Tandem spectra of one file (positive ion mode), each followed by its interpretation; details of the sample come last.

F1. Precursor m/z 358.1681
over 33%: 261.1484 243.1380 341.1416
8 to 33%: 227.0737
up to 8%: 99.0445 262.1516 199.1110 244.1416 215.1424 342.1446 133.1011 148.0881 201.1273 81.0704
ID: Likely formula C17H24O5S ([M+NH4]+, ion C17H28NO5S+). Estimated probability 0.96. Observed at 4.4 min.
Fragment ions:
99.0445 = C5H7O2+
215.1424 = C15H19O+
227.0737 = C11H15O3S+
243.1380 = C16H19O2+
261.1484 = C16H21O3+ (loss of CH7NO2S)
341.1416 = C17H25O5S+ (loss of NH3)

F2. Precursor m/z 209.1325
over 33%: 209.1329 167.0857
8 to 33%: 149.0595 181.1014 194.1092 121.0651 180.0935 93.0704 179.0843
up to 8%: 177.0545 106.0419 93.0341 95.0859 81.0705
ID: The ion is C16H17+. Estimated probability 0.92. Observed at 4.5 min.
Fragment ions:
81.0705 = C6H9+
93.0704 = C7H9+
95.0859 = C7H11+
167.0857 = C13H11+ (loss of C3H6)
180.0935 = C14H12+•
181.1014 = C14H13+ (loss of C2H4)
194.1092 = C15H14+•
209.1329 = precursor
Chance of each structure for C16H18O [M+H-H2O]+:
2-(4-phenylphenyl)butan-2-ol, CCC(C)(O)c1ccc(-c2ccccc2)cc1 17%
2-(2-phenylphenyl)butan-2-ol, CCC(C)(O)c1ccccc1-c1ccccc1 3%
none of these 80%

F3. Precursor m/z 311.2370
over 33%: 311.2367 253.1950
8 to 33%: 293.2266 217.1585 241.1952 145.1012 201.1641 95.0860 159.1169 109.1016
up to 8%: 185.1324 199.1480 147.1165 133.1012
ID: The ion is C22H31O+. Estimated probability 0.99. Observed at 4.5 min.
Fragment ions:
95.0860 = C7H11+
109.1016 = C8H13+
133.1012 = C10H13+
145.1012 = C11H13+
147.1165 = C11H15+
159.1169 = C12H15+
185.1324 = C14H17+
199.1480 = C15H19+
201.1641 = C15H21+
217.1585 = C15H21O+ (loss of C7H10)
241.1952 = C18H25+ (loss of C4H6O)
253.1950 = C19H25+ (loss of C3H6O)
293.2266 = C22H29+ (loss of H2O)
311.2367 = precursor

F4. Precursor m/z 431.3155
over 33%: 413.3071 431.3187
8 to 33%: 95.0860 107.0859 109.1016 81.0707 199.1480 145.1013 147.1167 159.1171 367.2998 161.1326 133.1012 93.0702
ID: The ion is C27H43O4+. Likely class: Steroids and steroid derivatives. Estimated probability 1.00. Observed at 4.5 min.
Fragment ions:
81.0707 = C6H9+
93.0702 = C7H9+
95.0860 = C7H11+
107.0859 = C8H11+
109.1016 = C8H13+
133.1012 = C10H13+
145.1013 = C11H13+
147.1167 = C11H15+
159.1171 = C12H15+
161.1326 = C12H17+
199.1480 = C15H19+
367.2998 = C26H39O+ (loss of CH2O2 + H2O)
413.3071 = C27H41O3+ (loss of H2O)
431.3187 = precursor

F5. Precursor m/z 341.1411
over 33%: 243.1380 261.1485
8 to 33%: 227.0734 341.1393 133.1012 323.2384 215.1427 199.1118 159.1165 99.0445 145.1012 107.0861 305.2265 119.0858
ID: The ion is C17H25O5S+. This ion alone may not settle the call. Estimated probability 0.90. Observed at 4.4 min.
Fragment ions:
99.0445 = C5H7O2+
107.0861 = C8H11+
119.0858 = C9H11+
133.1012 = C10H13+
145.1012 = C11H13+
159.1165 = C12H15+
199.1118 = C14H15O+
215.1427 = C15H19O+
227.0734 = C11H15O3S+
243.1380 = C16H19O2+ (loss of CH6O3S)
261.1485 = C16H21O3+ (loss of CH4O2S)
341.1393 = precursor

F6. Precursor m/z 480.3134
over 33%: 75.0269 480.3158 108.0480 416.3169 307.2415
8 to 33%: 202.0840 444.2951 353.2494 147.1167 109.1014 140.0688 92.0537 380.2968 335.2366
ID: Likely formula C27H45NO4S ([M+H]+, ion C27H46NO4S+). Likely class: Steroids and steroid derivatives. Estimated probability 0.92. Observed at 4.4 min.
Fragment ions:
75.0269 = C3H7S+
92.0537 = C3H10NS+
108.0480 = C3H10NOS+
109.1014 = C8H13+
147.1167 = C11H15+
335.2366 = C24H31O+
416.3169 = C26H42NO3+ (loss of CH4OS)
444.2951 = C27H42NO2S+ (loss of 2 H2O)
480.3158 = precursor
Chance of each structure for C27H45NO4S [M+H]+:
CSCCNC(=O)CCC(C)C1CCC2C3C(O)CC4CC(O)CCC4(C)C3CC(=O)C12C (in silico) 23%
none of these 77%

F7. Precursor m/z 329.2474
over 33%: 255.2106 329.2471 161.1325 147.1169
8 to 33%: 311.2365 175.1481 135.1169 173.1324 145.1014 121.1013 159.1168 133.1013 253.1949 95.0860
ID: The ion is C22H33O2+. Likely class: Steroids and steroid derivatives. Estimated probability 1.00. Observed at 4.5 min.
Fragment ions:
95.0860 = C7H11+
121.1013 = C9H13+
133.1013 = C10H13+
135.1169 = C10H15+
145.1014 = C11H13+
147.1169 = C11H15+
159.1168 = C12H15+
161.1325 = C12H17+
173.1324 = C13H17+
175.1481 = C13H19+
253.1949 = C19H25+ (loss of C3H8O2)
255.2106 = C19H27+ (loss of C3H6O2)
311.2365 = C22H31O+ (loss of H2O)
329.2471 = precursor

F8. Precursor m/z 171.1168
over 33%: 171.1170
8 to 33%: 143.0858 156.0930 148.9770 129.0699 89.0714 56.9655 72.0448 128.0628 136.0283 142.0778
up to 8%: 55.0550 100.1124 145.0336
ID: The ion is C13H15+. Estimated probability 0.95. Observed at 4.4 min.
Fragment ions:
55.0550 = C4H7+
128.0628 = C10H8+•
129.0699 = C10H9+ (loss of C3H6)
142.0778 = C11H10+•
143.0858 = C11H11+ (loss of C2H4)
156.0930 = C12H12+•
171.1170 = precursor

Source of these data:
Organism: Rattus norvegicus
Acquired on: Q Exactive
Preparation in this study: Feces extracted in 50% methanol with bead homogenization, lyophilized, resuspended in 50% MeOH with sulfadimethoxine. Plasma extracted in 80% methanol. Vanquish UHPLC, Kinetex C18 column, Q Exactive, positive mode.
This injection: strain: Sprague Dawley; treatment: prebiotic diet (GOS and polydextrose); latitude and longitude as deposited: 42.06 N, 87.67 W; material: feces; sleep: ad libitum; extract: methanol-water methanol-water (1:1); time: time point 3; method: C18 reverse phase, positive mode, Q Exactive
Project: ONR Primary - Stool and Plasma
Keywords: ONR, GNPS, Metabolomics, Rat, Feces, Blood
